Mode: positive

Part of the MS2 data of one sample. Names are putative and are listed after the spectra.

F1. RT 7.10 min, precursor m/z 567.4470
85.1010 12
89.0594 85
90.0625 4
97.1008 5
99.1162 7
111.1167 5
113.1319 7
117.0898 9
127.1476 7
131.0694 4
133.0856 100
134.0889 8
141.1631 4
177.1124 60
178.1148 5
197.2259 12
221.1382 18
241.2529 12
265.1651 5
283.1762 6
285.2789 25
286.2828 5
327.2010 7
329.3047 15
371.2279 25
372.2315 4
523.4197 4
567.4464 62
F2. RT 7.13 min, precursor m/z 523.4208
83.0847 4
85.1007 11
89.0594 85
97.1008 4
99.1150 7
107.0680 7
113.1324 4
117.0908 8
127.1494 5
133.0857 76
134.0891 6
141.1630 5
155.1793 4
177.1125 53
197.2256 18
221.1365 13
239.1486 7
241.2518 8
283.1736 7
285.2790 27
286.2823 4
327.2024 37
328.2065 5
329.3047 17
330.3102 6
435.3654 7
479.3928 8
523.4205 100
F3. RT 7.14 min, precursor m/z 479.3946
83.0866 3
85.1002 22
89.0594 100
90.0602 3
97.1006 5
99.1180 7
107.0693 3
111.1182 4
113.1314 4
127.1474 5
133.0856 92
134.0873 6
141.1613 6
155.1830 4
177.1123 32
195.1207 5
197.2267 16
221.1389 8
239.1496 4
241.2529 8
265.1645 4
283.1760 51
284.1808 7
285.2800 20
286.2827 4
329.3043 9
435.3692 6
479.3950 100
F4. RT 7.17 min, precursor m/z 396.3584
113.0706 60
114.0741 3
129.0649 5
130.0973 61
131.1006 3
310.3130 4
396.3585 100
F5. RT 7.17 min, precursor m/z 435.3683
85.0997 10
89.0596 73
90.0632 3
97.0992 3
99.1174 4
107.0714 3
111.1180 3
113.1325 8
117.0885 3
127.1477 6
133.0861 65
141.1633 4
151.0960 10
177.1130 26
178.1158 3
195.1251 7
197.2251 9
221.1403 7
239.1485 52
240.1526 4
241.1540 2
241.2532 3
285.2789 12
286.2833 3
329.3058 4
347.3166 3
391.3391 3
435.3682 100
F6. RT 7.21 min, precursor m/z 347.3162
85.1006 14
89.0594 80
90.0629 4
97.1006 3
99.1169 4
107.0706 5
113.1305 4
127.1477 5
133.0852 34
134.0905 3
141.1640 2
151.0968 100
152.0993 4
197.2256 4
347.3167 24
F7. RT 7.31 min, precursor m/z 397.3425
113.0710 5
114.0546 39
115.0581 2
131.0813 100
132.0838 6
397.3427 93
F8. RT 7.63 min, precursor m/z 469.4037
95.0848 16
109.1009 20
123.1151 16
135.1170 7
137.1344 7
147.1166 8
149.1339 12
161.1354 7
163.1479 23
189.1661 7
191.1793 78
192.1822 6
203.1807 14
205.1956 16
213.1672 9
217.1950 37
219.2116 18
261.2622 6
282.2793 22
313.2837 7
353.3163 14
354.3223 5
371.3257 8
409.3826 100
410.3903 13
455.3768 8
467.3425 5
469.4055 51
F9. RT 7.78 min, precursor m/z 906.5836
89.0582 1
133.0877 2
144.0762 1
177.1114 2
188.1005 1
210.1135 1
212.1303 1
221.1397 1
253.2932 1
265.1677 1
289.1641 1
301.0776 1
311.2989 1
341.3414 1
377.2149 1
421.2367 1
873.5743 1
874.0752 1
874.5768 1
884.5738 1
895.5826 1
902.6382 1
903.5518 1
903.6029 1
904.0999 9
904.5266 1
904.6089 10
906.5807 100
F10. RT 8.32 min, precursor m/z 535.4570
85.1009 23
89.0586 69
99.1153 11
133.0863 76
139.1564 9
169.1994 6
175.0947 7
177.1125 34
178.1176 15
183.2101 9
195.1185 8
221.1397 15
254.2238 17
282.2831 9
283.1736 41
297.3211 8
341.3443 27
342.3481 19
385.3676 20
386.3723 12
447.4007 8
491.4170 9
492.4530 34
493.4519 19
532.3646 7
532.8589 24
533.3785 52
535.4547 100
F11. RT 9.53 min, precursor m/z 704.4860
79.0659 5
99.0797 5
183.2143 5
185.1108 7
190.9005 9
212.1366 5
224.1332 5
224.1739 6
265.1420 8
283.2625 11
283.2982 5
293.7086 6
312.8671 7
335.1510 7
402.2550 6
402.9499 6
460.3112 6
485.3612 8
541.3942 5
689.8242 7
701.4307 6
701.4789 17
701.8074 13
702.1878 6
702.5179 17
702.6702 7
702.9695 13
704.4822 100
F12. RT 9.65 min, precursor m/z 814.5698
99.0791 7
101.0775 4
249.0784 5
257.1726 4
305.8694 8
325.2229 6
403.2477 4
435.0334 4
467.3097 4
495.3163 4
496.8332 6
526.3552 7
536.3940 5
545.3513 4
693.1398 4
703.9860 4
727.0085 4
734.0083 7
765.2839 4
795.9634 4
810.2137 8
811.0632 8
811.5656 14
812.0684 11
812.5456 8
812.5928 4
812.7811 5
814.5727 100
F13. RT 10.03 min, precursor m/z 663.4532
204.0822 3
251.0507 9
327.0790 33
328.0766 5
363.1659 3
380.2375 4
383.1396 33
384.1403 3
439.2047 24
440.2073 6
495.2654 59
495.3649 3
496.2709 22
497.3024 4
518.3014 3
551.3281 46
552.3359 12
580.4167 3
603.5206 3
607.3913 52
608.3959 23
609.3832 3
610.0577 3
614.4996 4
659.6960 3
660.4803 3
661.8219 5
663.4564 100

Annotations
F1 (567.4470): Likely formula C30H62O9 ([M+H]+, ion C30H63O9+). Class: Organooxygen compounds.
Fragment ions: 567.4464 = C30H63O9+ (precursor); 523.4197 = C28H59O8+ (C2H4O lost); 371.2279 = C16H35O9+; 329.3047 = C20H41O3+; 327.2010 = C14H31O8+; 285.2789 = C18H37O2+; 265.1651 = C12H25O6+; 241.2529 = C16H33O+; 221.1382 = C10H21O5+; 197.2259 = C14H29+; 177.1124 = C8H17O4+; 141.1631 = C10H21+; 133.0856 = C6H13O3+; 127.1476 = C9H19+; 113.1319 = C8H17+; 111.1167 = C8H15+; 99.1162 = C7H15+; 97.1008 = C7H13+; 89.0594 = C4H9O2+; 85.1010 = C6H13+
Possible structures for C30H62O9 [M+H]+ (probability): CCCCCCCCCCCCCCOCCOCCOCCOCCOCCOCCOCCOCCO, p=0.49; none of these, p=0.51
F2 (523.4208): Likely formula C28H58O8 ([M+H]+, ion C28H59O8+). Class: Organooxygen compounds.
Fragment ions: 523.4205 = C28H59O8+ (precursor); 479.3928 = C26H55O7+ (C2H4O lost); 435.3654 = C24H51O6+ (C4H8O2 lost); 329.3047 = C20H41O3+; 285.2790 = C18H37O2+; 283.1736 = C12H27O7+; 241.2518 = C16H33O+; 239.1486 = C10H23O6+; 197.2256 = C14H29+; 155.1793 = C11H23+; 141.1630 = C10H21+; 117.0908 = C6H13O2+; 113.1324 = C8H17+; 97.1008 = C7H13+; 85.1007 = C6H13+; 83.0847 = C6H11+
Possible structures for C28H58O8 [M+H]+ (probability): CCCCCCCCCCCCCCOCCOCCOCCOCCOCCOCCOCCO, p=0.45; none of these, p=0.55
F3 (479.3946): Likely formula C26H54O7 ([M+H]+, ion C26H55O7+). Class: Organooxygen compounds.
Fragment ions: 479.3950 = C26H55O7+ (precursor); 435.3692 = C24H51O6+ (C2H4O lost); 329.3043 = C20H41O3+; 283.1760 = C12H27O7+; 241.2529 = C16H33O+; 239.1496 = C10H23O6+; 197.2267 = C14H29+; 127.1474 = C9H19+; 113.1314 = C8H17+; 97.1006 = C7H13+; 85.1002 = C6H13+
Possible structures for C26H54O7 [M+H]+ (probability): 3,6,9,12,15,18-Hexaoxadotriacontan-1-ol, CCCCCCCCCCCCCCOCCOCCOCCOCCOCCOCCO, p=0.47; none of these, p=0.53
F4 (396.3584): Likely formula C23H45N3O2 ([M+H]+, ion C23H46N3O2+).
Fragment ions: 396.3585 = C23H46N3O2+ (precursor); 130.0973 = C5H12N3O+; 129.0649 = C5H9N2O2+; 113.0706 = C5H9N2O+
Possible structures for C23H45N3O2 [M+H]+ (probability): CCCCCCCCCCCCCCCCCC(=O)NCCN1CCNC1=O (in silico), p=0.20; none of these, p=0.80
F5 (435.3683): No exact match. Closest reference: Laureth-5, CCCCCCCCCCCCOCCOCCOCCOCCOCCO ([M+H]+ 407.3367), shifted by +28.0313 (+C2H4). Ion C24H51O6+, neutral C24H50O6. Suggests C2H4 more (chain two carbons longer, or two methyls). The link is tentative.
Fragment ions: 239.1485 = C10H23O6+; 197.2251 = C14H29+; 151.0960 = C6H15O4+; 141.1633 = C10H21+; 127.1477 = C9H19+; 113.1325 = C8H17+; 99.1174 = C7H15+
F6 (347.3162): The ion is C20H43O4+. Class: Organooxygen compounds.
Fragment ions: 347.3167 = C20H43O4+ (precursor); 151.0968 = C6H15O4+; 127.1477 = C9H19+; 107.0706 = C4H11O3+; 99.1169 = C7H15+; 85.1006 = C6H13+
F7 (397.3425): Best ion formula, uncertain: C23H45N2O3+.
Fragment ions: 397.3427 = C23H45N2O3+ (precursor); 131.0813 = C5H11N2O2+; 114.0546 = C5H8NO2+; 113.0710 = C5H9N2O+
F8 (469.4037): The ion is C32H53O2+. Class: Prenol lipids.
Fragment ions: 469.4055 = C32H53O2+ (precursor); 410.3903 = C30H50+•; 409.3826 = C30H49+ (C2H4O2 lost); 217.1950 = C16H25+; 205.1956 = C15H25+; 191.1793 = C14H23+; 163.1479 = C12H19+; 147.1166 = C11H15+; 135.1170 = C10H15+; 109.1009 = C8H13+; 95.0848 = C7H11+
F9 (906.5836): Unassigned.
F10 (535.4570): Likely formula C30H62O7 ([M+H]+, ion C30H63O7+). Class: Organooxygen compounds.
Fragment ions: 535.4547 = C30H63O7+ (precursor); 385.3676 = C24H49O3+; 283.1736 = C12H27O7+; 183.2101 = C13H27+; 85.1009 = C6H13+
Possible structures for C30H62O7 [M+H]+ (probability): CCCCCCCCCCCCCCCCCCOCCOCCOCCOCCOCCOCCO, p=0.45; none of these, p=0.55
F11 (704.4860): Unassigned.
F12 (814.5698): Unknown.
F13 (663.4532): Tentative: Tris(2,4-di-tert-butylphenyl)phosphate (C42H63O4P, [M+H]+), CC(C)(C)c1ccc(OP(=O)(Oc2ccc(C(C)(C)C)cc2C(C)(C)C)Oc2ccc(C(C)(C)C)cc2C(C)(C)C)c(C(C)(C)C)c1, or a close isomer. Class: Organic acids and derivatives > Organic phosphoric acids and derivatives.
Fragment ions: 663.4564 = C42H64O4P+ (precursor); 607.3913 = C38H56O4P+ (C4H8 lost); 552.3359 = C34H49O4P+•; 551.3281 = C34H48O4P+; 495.2654 = C30H40O4P+; 383.1396 = C22H24O4P+
